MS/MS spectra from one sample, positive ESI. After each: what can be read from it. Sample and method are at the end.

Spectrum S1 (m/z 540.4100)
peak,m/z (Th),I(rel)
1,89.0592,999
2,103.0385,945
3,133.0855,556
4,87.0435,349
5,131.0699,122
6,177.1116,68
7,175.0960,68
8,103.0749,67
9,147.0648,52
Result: Likely formula C27H54O9 ([M+NH4]+, ion C27H58NO9+). Likely class: Carboxylic acids and derivatives. Retention 852 s.
Chance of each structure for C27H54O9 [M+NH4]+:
  CCCCCCCCCCCCCOCCOCCOCCOCCOCCOCCOCC(=O)O: 0.27
  CCCCCCCCCCCCCOC(=O)COCCOCCOCCOCCOCCOCCO (in silico): 0.03
  none of these: 0.70
Peaks:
  87.0435 C4H7O2+
  89.0592 C4H9O2+
  103.0385 C4H7O3+
  103.0749 C5H11O2+
  131.0699 C6H11O3+
  133.0855 C6H13O3+
  147.0648 C6H11O4+
  175.0960 C8H15O4+
  177.1116 C8H17O4+

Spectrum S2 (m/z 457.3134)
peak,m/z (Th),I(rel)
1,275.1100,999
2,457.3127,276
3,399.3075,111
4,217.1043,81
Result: Likely formula C23H46O7 ([M+Na]+, ion C23H46NaO7+). Retention 853 s.
Chance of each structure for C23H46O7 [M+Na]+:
  CCCCCCCCCCCCCOCCOCCOCCOCCOCC(=O)O: 0.26
  none of these: 0.74
Peaks:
  217.1043 C8H18NaO5+
  275.1100 C10H20NaO7+
  457.3127 C23H46NaO7+ (precursor)

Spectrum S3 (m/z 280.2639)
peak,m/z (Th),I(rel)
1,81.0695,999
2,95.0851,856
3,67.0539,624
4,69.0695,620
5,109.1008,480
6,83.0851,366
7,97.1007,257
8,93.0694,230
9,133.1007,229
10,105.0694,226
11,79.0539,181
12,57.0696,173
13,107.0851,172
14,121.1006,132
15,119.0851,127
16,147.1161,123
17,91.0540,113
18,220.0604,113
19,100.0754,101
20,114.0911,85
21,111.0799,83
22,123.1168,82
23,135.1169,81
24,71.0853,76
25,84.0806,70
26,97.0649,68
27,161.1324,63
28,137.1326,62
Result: The ion is C18H34NO+. Likely class: Fatty Acyls. Retention 830 s.
Peaks:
  57.0696 C4H9+
  67.0539 C5H7+
  69.0695 C5H9+
  71.0853 C5H11+
  79.0539 C6H7+
  81.0695 C6H9+
  83.0851 C6H11+
  84.0806 C5H10N+
  91.0540 C7H7+
  93.0694 C7H9+
  95.0851 C7H11+
  97.0649 C6H9O+
  97.1007 C7H13+
  100.0754 C5H10NO+
  105.0694 C8H9+
  107.0851 C8H11+
  109.1008 C8H13+
  111.0799 C7H11O+
  114.0911 C6H12NO+
  119.0851 C9H11+
  121.1006 C9H13+
  123.1168 C9H15+
  133.1007 C10H13+
  135.1169 C10H15+
  137.1326 C10H17+
  147.1161 C11H15+

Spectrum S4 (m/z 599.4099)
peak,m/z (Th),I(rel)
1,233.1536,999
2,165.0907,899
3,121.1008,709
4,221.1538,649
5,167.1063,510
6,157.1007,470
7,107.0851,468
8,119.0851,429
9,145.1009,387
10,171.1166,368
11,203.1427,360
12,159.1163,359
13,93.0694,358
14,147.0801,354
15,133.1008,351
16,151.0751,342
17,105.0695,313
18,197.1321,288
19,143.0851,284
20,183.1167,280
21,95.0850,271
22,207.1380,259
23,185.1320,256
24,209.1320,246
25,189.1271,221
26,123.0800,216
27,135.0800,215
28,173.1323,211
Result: Best ion formula, uncertain: C40H55O4+. Retention 841 s.
Peaks:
  93.0694 C7H9+
  95.0850 C7H11+
  105.0695 C8H9+
  107.0851 C8H11+
  119.0851 C9H11+
  121.1008 C9H13+
  123.0800 C8H11O+
  133.1008 C10H13+
  135.0800 C9H11O+
  143.0851 C11H11+
  145.1009 C11H13+
  147.0801 C10H11O+
  151.0751 C9H11O2+
  157.1007 C12H13+
  159.1163 C12H15+
  165.0907 C10H13O2+
  167.1063 C10H15O2+
  171.1166 C13H15+
  173.1323 C13H17+
  183.1167 C14H15+
  185.1320 C14H17+
  189.1271 C13H17O+
  197.1321 C15H17+
  203.1427 C14H19O+
  207.1380 C13H19O2+
  209.1320 C16H17+
  221.1538 C14H21O2+
  233.1536 C15H21O2+

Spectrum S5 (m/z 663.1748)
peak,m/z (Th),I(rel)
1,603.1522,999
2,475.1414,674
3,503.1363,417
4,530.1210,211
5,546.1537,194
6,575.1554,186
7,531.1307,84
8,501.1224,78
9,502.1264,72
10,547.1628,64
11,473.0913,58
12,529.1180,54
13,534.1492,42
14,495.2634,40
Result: Not annotated. Retention 824 s.

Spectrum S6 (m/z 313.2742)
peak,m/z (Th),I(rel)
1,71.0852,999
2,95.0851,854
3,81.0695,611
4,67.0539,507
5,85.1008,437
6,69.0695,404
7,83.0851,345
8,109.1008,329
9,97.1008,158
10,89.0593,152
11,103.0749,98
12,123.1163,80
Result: The ion is C19H37O3+. Likely class: Glycerolipids. Retention 825 s.
Peaks:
  67.0539 C5H7+
  69.0695 C5H9+
  71.0852 C5H11+
  81.0695 C6H9+
  83.0851 C6H11+
  85.1008 C6H13+
  95.0851 C7H11+
  97.1008 C7H13+
  103.0749 C5H11O2+
  109.1008 C8H13+
  123.1163 C9H15+

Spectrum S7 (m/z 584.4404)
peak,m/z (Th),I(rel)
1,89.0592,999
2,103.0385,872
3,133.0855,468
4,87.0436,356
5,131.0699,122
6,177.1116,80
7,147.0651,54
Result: Likely formula C29H58O10 ([M+NH4]+, ion C29H62NO10+). Likely class: Carboxylic acids and derivatives. Retention 850 s.
Chance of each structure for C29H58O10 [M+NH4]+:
  CCCCCCCCCCCCCOCCOCCOCCOCCOCCOCCOCCOCC(=O)O: 0.24
  none of these: 0.76
Peaks:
  87.0436 C4H7O2+
  89.0592 C4H9O2+
  103.0385 C4H7O3+
  131.0699 C6H11O3+
  133.0855 C6H13O3+
  147.0651 C6H11O4+
  177.1116 C8H17O4+

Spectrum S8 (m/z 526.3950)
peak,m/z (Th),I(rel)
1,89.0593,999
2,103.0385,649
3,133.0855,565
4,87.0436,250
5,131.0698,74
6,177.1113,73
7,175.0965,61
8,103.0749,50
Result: Likely formula C26H52O9 ([M+NH4]+, ion C26H56NO9+). Retention 809 s.
Peaks:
  87.0436 C4H7O2+
  89.0593 C4H9O2+
  103.0385 C4H7O3+
  103.0749 C5H11O2+
  131.0698 C6H11O3+
  133.0855 C6H13O3+
  175.0965 C8H15O4+
  177.1113 C8H17O4+

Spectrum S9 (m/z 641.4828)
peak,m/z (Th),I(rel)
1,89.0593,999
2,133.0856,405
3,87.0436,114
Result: The ion is C33H69O11+. Retention 853 s.
Peaks:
  87.0436 C4H7O2+
  89.0593 C4H9O2+
  133.0856 C6H13O3+

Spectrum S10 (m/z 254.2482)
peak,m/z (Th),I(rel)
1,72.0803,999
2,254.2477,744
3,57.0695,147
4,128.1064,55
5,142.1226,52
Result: The ion is C16H32NO+. Likely class: Pyrrolidines. Retention 818 s.
Peaks:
  57.0695 C4H9+
  72.0803 C4H10N+
  128.1064 C7H14NO+
  142.1226 C8H16NO+
  254.2477 C16H32NO+ (precursor)

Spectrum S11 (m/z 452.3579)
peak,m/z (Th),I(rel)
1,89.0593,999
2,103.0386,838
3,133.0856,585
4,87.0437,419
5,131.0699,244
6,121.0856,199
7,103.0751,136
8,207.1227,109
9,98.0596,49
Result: Likely formula C23H46O7 ([M+NH4]+, ion C23H50NO7+). Retention 858 s.
Chance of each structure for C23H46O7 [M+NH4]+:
  C=CCCCCCCCCCOCCOCCOCCOCCOCCOCCO: 0.11
  CCCCCCCCCCCCC(=O)OCCOCCOCCOCCOCCO (in silico): 0.05
  none of these: 0.84
Peaks:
  87.0437 C4H7O2+
  89.0593 C4H9O2+
  103.0386 C4H7O3+
  103.0751 C5H11O2+
  121.0856 C5H13O3+
  131.0699 C6H11O3+
  133.0856 C6H13O3+
  207.1227 C9H19O5+

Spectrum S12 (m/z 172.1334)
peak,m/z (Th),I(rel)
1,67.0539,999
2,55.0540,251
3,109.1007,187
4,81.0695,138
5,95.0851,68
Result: The ion is C9H18NO2+. Retention 808 s.
Peaks:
  55.0540 C4H7+
  67.0539 C5H7+
  81.0695 C6H9+ (loss of C3H9NO2)
  95.0851 C7H11+ (loss of C2H7NO2)
  109.1007 C8H13+ (loss of CH5NO2)

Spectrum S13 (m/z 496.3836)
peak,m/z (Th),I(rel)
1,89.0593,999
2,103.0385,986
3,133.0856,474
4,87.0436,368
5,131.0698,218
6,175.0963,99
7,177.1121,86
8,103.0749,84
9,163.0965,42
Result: Likely formula C25H50O8 ([M+NH4]+, ion C25H54NO8+). Likely class: Carboxylic acids and derivatives. Retention 852 s.
Chance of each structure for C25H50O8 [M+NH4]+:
  CCCCCCCCCCCCCOCCOCCOCCOCCOCCOCC(=O)O: 0.07
  CCCCCCCCCCCCCOC(=O)COCCOCCOCCOCCOCCO (in silico): 0.03
  none of these: 0.90
Peaks:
  87.0436 C4H7O2+
  89.0593 C4H9O2+
  103.0385 C4H7O3+
  103.0749 C5H11O2+
  131.0698 C6H11O3+
  133.0856 C6H13O3+
  163.0965 C7H15O4+
  175.0963 C8H15O4+
  177.1121 C8H17O4+

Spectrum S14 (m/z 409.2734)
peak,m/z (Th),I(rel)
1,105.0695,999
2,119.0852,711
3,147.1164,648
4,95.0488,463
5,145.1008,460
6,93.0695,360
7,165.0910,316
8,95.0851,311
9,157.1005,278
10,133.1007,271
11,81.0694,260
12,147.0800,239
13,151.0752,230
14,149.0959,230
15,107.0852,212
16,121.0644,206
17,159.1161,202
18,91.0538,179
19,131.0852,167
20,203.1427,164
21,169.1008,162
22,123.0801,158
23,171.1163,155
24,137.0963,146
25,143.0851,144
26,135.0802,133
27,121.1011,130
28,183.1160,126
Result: Likely formula C27H36O3 ([M+H]+, ion C27H37O3+). Retention 795 s.
Chance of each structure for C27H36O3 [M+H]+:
  Apo-10'-violaxanthal, CC(C=CC=O)=CC=CC=C(C)C=CC=C(C)C=CC12OC1(C)CC(O)CC2(C)C: 0.23
  CC(C=CC=O)=CC=CC=C(C)C=CC=C(C)C1C=C2C(C)(C)CC(O)CC2(C)O1 (in silico): 0.05
  CC(=O)CCCC(C)(C)C(=O)C=CC(C)=CC=CC(C)=CC=CC=C(C)C=CC=O: 0.03
  none of these: 0.69
Peaks:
  81.0694 C6H9+
  91.0538 C7H7+
  93.0695 C7H9+
  95.0488 C6H7O+
  95.0851 C7H11+
  105.0695 C8H9+
  107.0852 C8H11+
  119.0852 C9H11+
  121.0644 C8H9O+
  121.1011 C9H13+
  123.0801 C8H11O+
  131.0852 C10H11+
  133.1007 C10H13+
  135.0802 C9H11O+
  137.0963 C9H13O+
  143.0851 C11H11+
  145.1008 C11H13+
  147.0800 C10H11O+
  147.1164 C11H15+
  149.0959 C10H13O+
  151.0752 C9H11O2+
  157.1005 C12H13+
  159.1161 C12H15+
  165.0910 C10H13O2+
  169.1008 C13H13+
  171.1163 C13H15+
  183.1160 C14H15+
  203.1427 C14H19O+

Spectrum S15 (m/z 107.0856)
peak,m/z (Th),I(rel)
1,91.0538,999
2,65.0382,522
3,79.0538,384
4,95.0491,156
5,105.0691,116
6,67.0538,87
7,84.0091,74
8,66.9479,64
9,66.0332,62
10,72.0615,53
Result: The ion is C8H11+. Retention 799 s.
Peaks:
  65.0382 C5H5+ (loss of C3H6)
  67.0538 C5H7+ (loss of C3H4)
  79.0538 C6H7+ (loss of C2H4)
  91.0538 C7H7+ (loss of CH4)

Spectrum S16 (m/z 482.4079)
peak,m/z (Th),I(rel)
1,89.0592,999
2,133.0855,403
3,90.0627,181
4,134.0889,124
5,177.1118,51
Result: Likely formula C25H52O7 ([M+NH4]+, ion C25H56NO7+). Retention 858 s.
Chance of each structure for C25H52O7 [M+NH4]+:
  CCCCCCCCCCCCCOCCOCCOCCOCCOCCOCCO: 0.28
  none of these: 0.72

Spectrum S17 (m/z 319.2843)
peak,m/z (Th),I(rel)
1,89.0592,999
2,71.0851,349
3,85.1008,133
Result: Level 3: C18H38O4 | [M+H]+ | Triethylene Glycol Monododecyl Ether or isomer | CCCCCCCCCCCCOCCOCCOCCO Chain, branch and double-bond positions are not determined. Retention 835 s.
Peaks:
  71.0851 C5H11+
  85.1008 C6H13+

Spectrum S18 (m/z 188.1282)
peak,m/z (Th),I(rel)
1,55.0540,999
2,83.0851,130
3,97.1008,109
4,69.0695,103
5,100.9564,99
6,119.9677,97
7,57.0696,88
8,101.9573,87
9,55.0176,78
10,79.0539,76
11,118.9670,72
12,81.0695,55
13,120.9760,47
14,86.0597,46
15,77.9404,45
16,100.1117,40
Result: The ion is C9H18NO3+. Retention 808 s.
Peaks:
  55.0176 C3H3O+
  55.0540 C4H7+
  57.0696 C4H9+
  69.0695 C5H9+
  79.0539 C6H7+
  81.0695 C6H9+
  83.0851 C6H11+
  86.0597 C4H8NO+
  97.1008 C7H13+ (loss of C2H5NO3)
  100.1117 C6H14N+ (loss of C3H4O3)

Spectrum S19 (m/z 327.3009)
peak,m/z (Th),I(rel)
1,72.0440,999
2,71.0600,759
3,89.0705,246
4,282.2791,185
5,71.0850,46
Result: Likely formula C19H38N2O2 ([M+H]+, ion C19H39N2O2+). Retention 829 s.
Chance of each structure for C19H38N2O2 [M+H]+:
  CCCCCCCCCCCCCCCC(=O)NCCNC=O (in silico): 0.07
  N-(3-amino-3-oxopropyl)hexadecanamide, CCCCCCCCCCCCCCCC(=O)NCCC(N)=O: 0.04
  none of these: 0.89
Peaks:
  71.0600 C3H7N2+
  71.0850 C5H11+
  72.0440 C3H6NO+
  89.0705 C3H9N2O+
  282.2791 C18H36NO+ (loss of CH3NO)

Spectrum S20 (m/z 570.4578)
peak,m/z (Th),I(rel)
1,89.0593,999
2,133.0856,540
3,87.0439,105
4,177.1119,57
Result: Likely formula C29H60O9 ([M+NH4]+, ion C29H64NO9+). Likely class: Organooxygen compounds. Retention 841 s.
Chance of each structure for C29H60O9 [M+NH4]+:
  CCCCCCCCCCCC(C)OCCOCCOCCOCCOCCOCCOCCOCCO: 0.26
  CCCCCCCCCCCCCOCCOCCOCCOCCOCCOCCOCCOCCO: 0.14
  CCCCCCCCCCC(CC)OCCOCCOCCOCCOCCOCCOCCOCCO (in silico): 0.04
  CCCCCCC(CCCCCC)OCCOCCOCCOCCOCCOCCOCCOCCO (in silico): 0.03
  none of these: 0.53
Peaks:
  87.0439 C4H7O2+
  89.0593 C4H9O2+
  133.0856 C6H13O3+
  177.1119 C8H17O4+

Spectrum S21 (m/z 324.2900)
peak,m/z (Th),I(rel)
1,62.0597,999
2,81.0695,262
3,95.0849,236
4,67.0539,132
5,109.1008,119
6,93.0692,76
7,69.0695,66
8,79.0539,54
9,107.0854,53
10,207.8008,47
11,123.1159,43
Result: [M+H]+ of NAE 18:2, C20H37NO2. Retention 803 s.
Peaks:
  62.0597 C2H8NO+
  67.0539 C5H7+
  69.0695 C5H9+
  79.0539 C6H7+
  81.0695 C6H9+
  93.0692 C7H9+
  95.0849 C7H11+
  107.0854 C8H11+
  109.1008 C8H13+
  123.1159 C9H15+

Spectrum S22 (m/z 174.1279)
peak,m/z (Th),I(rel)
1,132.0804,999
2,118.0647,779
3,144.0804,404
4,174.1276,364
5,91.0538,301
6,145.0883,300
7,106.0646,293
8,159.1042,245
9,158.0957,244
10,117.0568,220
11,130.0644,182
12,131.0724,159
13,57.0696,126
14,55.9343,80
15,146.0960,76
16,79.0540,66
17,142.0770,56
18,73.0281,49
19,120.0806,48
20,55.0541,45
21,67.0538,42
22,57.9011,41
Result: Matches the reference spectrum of 2,2,4-Trimethyl-1,2-dihydroquinoline. Formula C12H15N, ion [M+H]+, structure CC1=CC(C)(C)Nc2ccccc21. Isomers are not excluded. Class: Quinolines and derivatives. Retention 803 s.
Peaks:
  57.0696 C4H9+
  79.0540 C6H7+ (loss of C6H9N)
  91.0538 C7H7+ (loss of C5H9N)
  106.0646 C7H8N+ (loss of C5H8)
  117.0568 C8H7N+•
  118.0647 C8H8N+ (loss of C4H8)
  120.0806 C8H10N+ (loss of C4H6)
  130.0644 C9H8N+ (loss of C3H8)
  131.0724 C9H9N+•
  132.0804 C9H10N+ (loss of C3H6)
  144.0804 C10H10N+ (loss of C2H6)
  145.0883 C10H11N+•
  146.0960 C10H12N+ (loss of C2H4)
  158.0957 C11H12N+ (loss of CH4)
  159.1042 C11H13N+•
  174.1276 C12H16N+ (precursor)

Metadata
Organism or sample type: Piper arboreum
Preparation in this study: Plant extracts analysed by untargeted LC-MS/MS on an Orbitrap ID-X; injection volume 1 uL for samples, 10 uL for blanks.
Sample: method: Orbitrap ID-X, LC-MS/MS
Project: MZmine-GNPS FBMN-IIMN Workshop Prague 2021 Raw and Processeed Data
